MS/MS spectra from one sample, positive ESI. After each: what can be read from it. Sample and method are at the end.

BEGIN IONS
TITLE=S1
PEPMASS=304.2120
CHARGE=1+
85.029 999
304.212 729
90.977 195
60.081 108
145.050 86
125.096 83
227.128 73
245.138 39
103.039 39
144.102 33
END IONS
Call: [M+H]+ of CAR 8:0;O, C15H29NO5 (rule-based lipid annotation). Eluted at 164 s.

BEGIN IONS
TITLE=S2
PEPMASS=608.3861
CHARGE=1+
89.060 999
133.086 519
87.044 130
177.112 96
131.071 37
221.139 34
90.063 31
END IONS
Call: C26H54O14, [M+NH4]+: HO-PEG13-OH or an isomer (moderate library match). C(COCCOCCOCCO)OCCOCCOCCOCCOCCOCCOCCOCCOCCO. Eluted at 167 s.

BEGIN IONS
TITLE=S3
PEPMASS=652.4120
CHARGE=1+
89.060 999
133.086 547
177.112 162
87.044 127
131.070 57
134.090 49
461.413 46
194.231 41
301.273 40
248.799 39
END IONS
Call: [M+NH4]+ of C28H58O15. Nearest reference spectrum HO-PEG14-OH, C(COCCOCCOCCOCCOCCOCCOCCOCCOCCOCCO)OCCOCCOCCO; the fit is partial, so an isomer is as likely. Eluted at 170 s.

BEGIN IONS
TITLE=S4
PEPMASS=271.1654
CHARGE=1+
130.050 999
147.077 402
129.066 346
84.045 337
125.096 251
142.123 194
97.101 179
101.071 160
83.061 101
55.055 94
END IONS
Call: C13H23N2O4+; most likely C13H22N2O4 as [M+H]+. No structure assigned. Class: Carboxylic acids and derivatives. Estimated probability 0.90. Eluted at 179 s.

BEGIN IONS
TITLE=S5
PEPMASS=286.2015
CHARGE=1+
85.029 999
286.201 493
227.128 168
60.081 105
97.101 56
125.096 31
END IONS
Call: Composition C15H28NO4+; not identified further. Class: Fatty Acyls. Estimated probability 1.00. Eluted at 186 s.

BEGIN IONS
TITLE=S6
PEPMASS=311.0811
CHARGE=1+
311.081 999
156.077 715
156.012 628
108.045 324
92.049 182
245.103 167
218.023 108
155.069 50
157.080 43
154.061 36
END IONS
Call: [M+H]+ of Sulfadimethoxine (C12H14N4O4S); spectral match. COc1cc(NS(=O)(=O)c2ccc(N)cc2)nc(OC)n1 Could also be Sulfadoxine (COc1ncnc(NS(=O)(=O)c2ccc(N)cc2)c1OC). Compound class: Benzenoids / Benzene and substituted derivatives. Eluted at 202 s.

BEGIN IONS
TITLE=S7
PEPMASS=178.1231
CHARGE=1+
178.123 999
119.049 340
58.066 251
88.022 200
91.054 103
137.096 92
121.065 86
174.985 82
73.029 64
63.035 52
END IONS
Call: Composition C11H16NO+; not identified further. Estimated probability 1.00. Eluted at 210 s.
Chance of each structure for C11H16NO [M]+: 26% trimethyl(phenacyl)azanium, C[N+](C)(C)CC(=O)c1ccccc1 | 20% (2-formylphenyl)methyl-trimethylazanium, C[N+](C)(C)Cc1ccccc1C=O | 13% (3-formylphenyl)methyl-trimethylazanium, C[N+](C)(C)Cc1cccc(C=O)c1 | 12% [(E)-2-(4-hydroxyphenyl)ethenyl]-trimethylazanium, C[N+](C)(C)C=Cc1ccc(O)cc1 | 5% (4-formylphenyl)methyl-trimethylazanium, C[N+](C)(C)Cc1ccc(C=O)cc1 | 24% other

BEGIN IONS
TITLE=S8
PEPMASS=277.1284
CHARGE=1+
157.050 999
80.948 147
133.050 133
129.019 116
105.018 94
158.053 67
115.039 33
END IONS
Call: Neutral formula C12H20O7 ([M+H]+); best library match Triethyl citrate, SMILES CCOC(=O)CC(O)(CC(=O)OCC)C(=O)OCC. Compound class: Carboxylic acids and derivatives. Eluted at 217 s.

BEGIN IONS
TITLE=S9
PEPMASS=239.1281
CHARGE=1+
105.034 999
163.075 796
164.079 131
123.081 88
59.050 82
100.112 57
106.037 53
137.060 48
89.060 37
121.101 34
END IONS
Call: C13H19O4+; most likely C13H18O4 as [M+H]+. No structure assigned. Estimated probability 0.96. Eluted at 226 s.
Chance of each structure for C13H18O4 [M+H]+: 14% 2-[2-(2-methoxyethoxy)ethoxy]-1-phenylethanone, COCCOCCOCC(=O)c1ccccc1 | 9% 1-(2-hydroxypropoxy)propan-2-yl benzoate, CC(O)COCC(C)OC(=O)c1ccccc1 | 77% other

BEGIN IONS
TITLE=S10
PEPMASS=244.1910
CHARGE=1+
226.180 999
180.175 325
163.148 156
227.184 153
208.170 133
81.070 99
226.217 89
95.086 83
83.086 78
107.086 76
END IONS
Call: C13H26NO3+; most likely C13H25NO3 as [M+H]+. No structure assigned. Class: Fatty Acyls. Estimated probability 0.98. Eluted at 227 s.
Chance of each structure for C13H25NO3 [M+H]+: 21% 13-amino-13-oxotridecanoic acid, NC(=O)CCCCCCCCCCCC(=O)O (in silico) | 79% other

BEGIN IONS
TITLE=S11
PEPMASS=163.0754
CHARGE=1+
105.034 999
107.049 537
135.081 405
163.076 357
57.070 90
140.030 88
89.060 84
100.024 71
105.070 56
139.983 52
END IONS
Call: Composition C10H11O2+; not identified further. Estimated probability 1.00. Eluted at 233 s.

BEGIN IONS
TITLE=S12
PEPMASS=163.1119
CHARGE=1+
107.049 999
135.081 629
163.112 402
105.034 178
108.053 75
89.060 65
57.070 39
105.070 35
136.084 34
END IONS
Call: Composition C11H15O+; not identified further. Estimated probability 1.00. Eluted at 234 s.
Chance of each structure for C11H16O2 [M+H-H2O]+: 18% 1-(4-ethoxyphenyl)propan-1-ol, CCOc1ccc(C(O)CC)cc1 | 82% other

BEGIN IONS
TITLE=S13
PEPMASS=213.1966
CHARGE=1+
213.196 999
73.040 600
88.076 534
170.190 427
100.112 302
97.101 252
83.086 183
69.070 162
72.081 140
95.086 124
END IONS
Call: C12H25N2O+; most likely C12H24N2O as [M+H]+. No structure assigned. Estimated probability 0.91. Eluted at 236 s.
Chance of each structure for C12H24N2O [M+H]+: 20% C=CCCCCCCCCCNC(N)=O (in silico) | 5% 5-nonyl-4,5-dihydro-1,3-oxazol-2-amine, CCCCCCCCCC1CN=C(N)O1 | 75% other

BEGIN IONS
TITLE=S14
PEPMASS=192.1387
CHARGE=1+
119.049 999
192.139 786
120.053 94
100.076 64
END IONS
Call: Composition C12H18NO+; not identified further. Class: Benzene and substituted derivatives. Estimated probability 1.00. Eluted at 237 s.

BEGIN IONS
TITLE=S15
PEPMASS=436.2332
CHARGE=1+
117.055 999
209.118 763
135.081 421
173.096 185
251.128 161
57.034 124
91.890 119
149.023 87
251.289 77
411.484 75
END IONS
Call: C23H34NO7+; most likely C23H30O7 as [M+NH4]+. No structure assigned. Class: Benzene and substituted derivatives. Estimated probability 0.97. Eluted at 239 s.
Chance of each structure for C23H30O7 [M+NH4]+: 20% CC(=O)OCC(O)COc1ccc(C(C)(C)c2ccc(OCC(O)CO)cc2)cc1 (in silico) | 4% CC(=O)OC(CO)COc1ccc(C(C)(C)c2ccc(OCC(O)CO)cc2)cc1 (in silico) | 76% other

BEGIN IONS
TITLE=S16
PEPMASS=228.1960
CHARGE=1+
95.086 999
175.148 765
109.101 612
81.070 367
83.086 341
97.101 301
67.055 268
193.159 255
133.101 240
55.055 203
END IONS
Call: Composition C13H26NO2+; not identified further. Class: Fatty Acyls. Estimated probability 1.00. Eluted at 251 s.

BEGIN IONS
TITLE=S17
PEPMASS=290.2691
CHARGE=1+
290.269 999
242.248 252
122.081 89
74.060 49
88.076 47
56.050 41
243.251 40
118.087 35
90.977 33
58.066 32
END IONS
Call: Composition C16H36NO3+; not identified further. Class: Organonitrogen compounds. Estimated probability 0.99. Eluted at 257 s.

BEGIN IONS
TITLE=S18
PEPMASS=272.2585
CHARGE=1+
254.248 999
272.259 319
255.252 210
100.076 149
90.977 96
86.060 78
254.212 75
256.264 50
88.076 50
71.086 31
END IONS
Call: C16H34NO2+; most likely C16H33NO2 as [M+H]+. No structure assigned. Estimated probability 0.79. Eluted at 259 s.
Chance of each structure for C16H33NO2 [M+H]+: 11% CCCCCCCCCCCCN1CCOC(O)C1 (in silico) | 89% other

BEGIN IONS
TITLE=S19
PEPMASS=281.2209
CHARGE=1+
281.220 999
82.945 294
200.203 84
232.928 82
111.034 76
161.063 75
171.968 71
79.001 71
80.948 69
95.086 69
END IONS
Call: Not annotated. Eluted at 262 s.

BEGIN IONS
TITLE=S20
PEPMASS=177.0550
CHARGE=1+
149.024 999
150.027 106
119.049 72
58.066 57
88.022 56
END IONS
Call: Composition C10H9O3+; not identified further. Possibly formed in the source. Estimated probability 0.96. Eluted at 264 s.

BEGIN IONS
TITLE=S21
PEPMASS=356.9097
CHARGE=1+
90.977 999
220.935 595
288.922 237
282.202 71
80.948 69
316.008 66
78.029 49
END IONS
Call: No annotation. Eluted at 276 s.

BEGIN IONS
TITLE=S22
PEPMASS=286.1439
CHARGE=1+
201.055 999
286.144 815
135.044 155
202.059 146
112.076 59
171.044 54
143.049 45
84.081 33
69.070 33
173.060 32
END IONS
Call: Piperine, C17H19NO3, [M+H]+, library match (level 2). SMILES O=C(C=CC=Cc1ccc2c(c1)OCO2)N1CCCCC1. Compound class: Alkaloids and derivatives. Eluted at 276 s.

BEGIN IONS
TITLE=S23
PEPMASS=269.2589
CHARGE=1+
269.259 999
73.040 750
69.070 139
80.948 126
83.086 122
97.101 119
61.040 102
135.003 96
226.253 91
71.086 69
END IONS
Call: C16H33N2O+; most likely C16H32N2O as [M+H]+. No structure assigned. Estimated probability 0.80. Eluted at 280 s.

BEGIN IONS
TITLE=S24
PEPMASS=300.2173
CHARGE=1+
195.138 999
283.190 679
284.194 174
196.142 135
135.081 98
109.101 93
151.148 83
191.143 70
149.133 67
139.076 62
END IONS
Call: Composition C16H30NO4+; not identified further. Estimated probability 1.00. Eluted at 310 s.

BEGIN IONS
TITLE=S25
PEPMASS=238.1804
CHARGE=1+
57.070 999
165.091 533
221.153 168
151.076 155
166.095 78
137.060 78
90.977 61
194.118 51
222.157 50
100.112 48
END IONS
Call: Composition C14H24NO2+; not identified further. Estimated probability 1.00. Eluted at 316 s.

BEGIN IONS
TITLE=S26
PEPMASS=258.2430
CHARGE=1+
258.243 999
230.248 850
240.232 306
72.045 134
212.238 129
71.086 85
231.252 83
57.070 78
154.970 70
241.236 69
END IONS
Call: C15H32NO2+; most likely C15H31NO2 as [M+H]+. No structure assigned. Estimated probability 0.90. Eluted at 322 s.

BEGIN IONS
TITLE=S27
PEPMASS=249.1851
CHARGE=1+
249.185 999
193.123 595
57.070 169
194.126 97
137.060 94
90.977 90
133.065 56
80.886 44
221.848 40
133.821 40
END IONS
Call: C16H25O2+; most likely C16H24O2 as [M+H]+. No structure assigned. Estimated probability 0.97. Eluted at 325 s.
Chance of each structure for C16H24O2 [M+H]+: 42% 3',5'-Bis(tert-butyl)-4'-hydroxyacetophenone, CC(=O)c1cc(C(C)(C)C)c(O)c(C(C)(C)C)c1 | 3% 1-(3,5-dibutyl-4-hydroxyphenyl)ethanone, CCCCc1cc(C(C)=O)cc(CCCC)c1O | 55% other

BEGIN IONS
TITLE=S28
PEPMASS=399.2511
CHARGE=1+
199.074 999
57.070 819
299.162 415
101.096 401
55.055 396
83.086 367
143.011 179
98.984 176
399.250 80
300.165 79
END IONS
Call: C18H39O7P, seen as [M+H]+; assigned to Tri(butoxyethyl)phosphate, CCCCOCCOP(=O)(OCCOCCCC)OCCOCCCC. Class: Organic phosphoric acids and derivatives. Estimated probability 0.97. Eluted at 334 s.
Chance of each structure for C18H39O7P [M+H]+: 97% Tri(butoxyethyl)phosphate, CCCCOCCOP(=O)(OCCOCCCC)OCCOCCCC | 3% other

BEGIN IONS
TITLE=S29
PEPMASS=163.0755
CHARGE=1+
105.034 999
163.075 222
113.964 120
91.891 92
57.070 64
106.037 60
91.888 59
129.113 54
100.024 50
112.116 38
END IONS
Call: Composition C10H11O2+; not identified further. Estimated probability 1.00. Eluted at 334 s.
Chance of each structure for C10H10O2 [M+H]+: 41% Benzoylacetone, CC(=O)CC(=O)c1ccccc1 | 10% Allyl benzoate, C=CCOC(=O)c1ccccc1 | 49% other

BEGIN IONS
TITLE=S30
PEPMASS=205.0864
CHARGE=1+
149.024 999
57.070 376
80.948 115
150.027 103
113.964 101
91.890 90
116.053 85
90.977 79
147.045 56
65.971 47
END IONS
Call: Composition C12H13O3+; not identified further. Estimated probability 0.92. Eluted at 344 s.

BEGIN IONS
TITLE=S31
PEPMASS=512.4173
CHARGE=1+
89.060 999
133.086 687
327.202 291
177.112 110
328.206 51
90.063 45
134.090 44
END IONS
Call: C26H58NO8+; most likely C26H54O8 as [M+NH4]+. No structure assigned. Class: Organooxygen compounds. Estimated probability 0.96. Eluted at 353 s.
Chance of each structure for C26H54O8 [M+NH4]+: 30% Dodecylheptaglycol, CCCCCCCCCCCCOCCOCCOCCOCCOCCOCCOCCO | 5% CCCCCCCCCCC(C)OCCOCCOCCOCCOCCOCCOCCO (in silico) | 65% other

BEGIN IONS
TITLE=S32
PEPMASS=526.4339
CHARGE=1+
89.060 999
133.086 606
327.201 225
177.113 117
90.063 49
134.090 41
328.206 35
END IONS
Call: C27H60NO8+; most likely C27H56O8 as [M+NH4]+. No structure assigned. Class: Organooxygen compounds. Estimated probability 0.98. Eluted at 371 s.
Chance of each structure for C27H56O8 [M+NH4]+: 19% CCCCCCCCCCCCCOCCOCCOCCOCCOCCOCCOCCO | 10% CCCCCCCCCCCC(C)OCCOCCOCCOCCOCCOCCOCCO (in silico) | 71% other

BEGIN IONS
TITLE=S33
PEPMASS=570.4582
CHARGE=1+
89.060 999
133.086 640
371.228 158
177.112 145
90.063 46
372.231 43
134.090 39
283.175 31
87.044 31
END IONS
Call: C29H64NO9+; most likely C29H60O9 as [M+NH4]+. No structure assigned. Class: Organooxygen compounds. Estimated probability 0.96. Eluted at 372 s.
Chance of each structure for C29H60O9 [M+NH4]+: 26% CCCCCCCCCCCC(C)OCCOCCOCCOCCOCCOCCOCCOCCO | 14% CCCCCCCCCCCCCOCCOCCOCCOCCOCCOCCOCCOCCO | 4% CCCCCCCCCCC(CC)OCCOCCOCCOCCOCCOCCOCCOCCO (in silico) | 3% CCCCCCC(CCCCCC)OCCOCCOCCOCCOCCOCCOCCOCCO (in silico) | 53% other

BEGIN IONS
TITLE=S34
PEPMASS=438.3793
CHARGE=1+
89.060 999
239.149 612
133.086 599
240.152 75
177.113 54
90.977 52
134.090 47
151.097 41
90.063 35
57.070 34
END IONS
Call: C23H52NO6+; most likely C23H48O6 as [M+NH4]+. No structure assigned. Class: Organooxygen compounds. Estimated probability 0.90. Eluted at 374 s.
Chance of each structure for C23H48O6 [M+NH4]+: 13% 2-[2-[2-[2-(2-tridecoxyethoxy)ethoxy]ethoxy]ethoxy]ethanol, CCCCCCCCCCCCCOCCOCCOCCOCCOCCO | 8% CCCCCCCCCCCC(C)OCCOCCOCCOCCOCCO (in silico) | 3% CCCCCCCC(CCCCC)OCCOCCOCCOCCOCCO | 76% other

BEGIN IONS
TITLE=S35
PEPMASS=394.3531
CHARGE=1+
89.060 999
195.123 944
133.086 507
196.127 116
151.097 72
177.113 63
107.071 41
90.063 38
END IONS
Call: C21H48NO5+; most likely C21H44O5 as [M+NH4]+. No structure assigned. Class: Organooxygen compounds. Estimated probability 0.98. Eluted at 375 s.
Chance of each structure for C21H44O5 [M+NH4]+: 13% 2-[2-[2-(2-tridecoxyethoxy)ethoxy]ethoxy]ethanol, CCCCCCCCCCCCCOCCOCCOCCOCCO | 6% 2-[2-[2-(2-tridecan-7-yloxyethoxy)ethoxy]ethoxy]ethanol, CCCCCCC(CCCCCC)OCCOCCOCCOCCO | 4% CCCCCCCCCCCC(C)OCCOCCOCCOCCO (in silico) | 77% other

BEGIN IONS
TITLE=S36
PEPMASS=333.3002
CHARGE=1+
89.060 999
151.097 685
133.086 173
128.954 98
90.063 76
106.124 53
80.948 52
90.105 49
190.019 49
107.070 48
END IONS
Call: Composition C19H41O4+; not identified further. This ion alone may not settle the call. Estimated probability 0.94. Eluted at 378 s.

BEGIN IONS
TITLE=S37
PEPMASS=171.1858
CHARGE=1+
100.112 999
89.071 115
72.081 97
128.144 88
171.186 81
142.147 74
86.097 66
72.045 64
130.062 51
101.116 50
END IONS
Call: C10H23N2+; most likely C10H22N2 as [M+H]+. No structure assigned. Estimated probability 0.90. Eluted at 381 s.

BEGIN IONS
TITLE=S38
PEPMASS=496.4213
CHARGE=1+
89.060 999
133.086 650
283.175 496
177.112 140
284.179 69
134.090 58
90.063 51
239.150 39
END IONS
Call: C26H58NO7+; most likely C26H54O7 as [M+NH4]+. No structure assigned. Class: Organooxygen compounds. Estimated probability 0.91. Eluted at 393 s.
Chance of each structure for C26H54O7 [M+NH4]+: 30% 3,6,9,12,15,18-Hexaoxadotriacontan-1-ol, CCCCCCCCCCCCCCOCCOCCOCCOCCOCCOCCO | 7% CCCCCCCCCCCCC(C)OCCOCCOCCOCCOCCOCCO (in silico) | 63% other
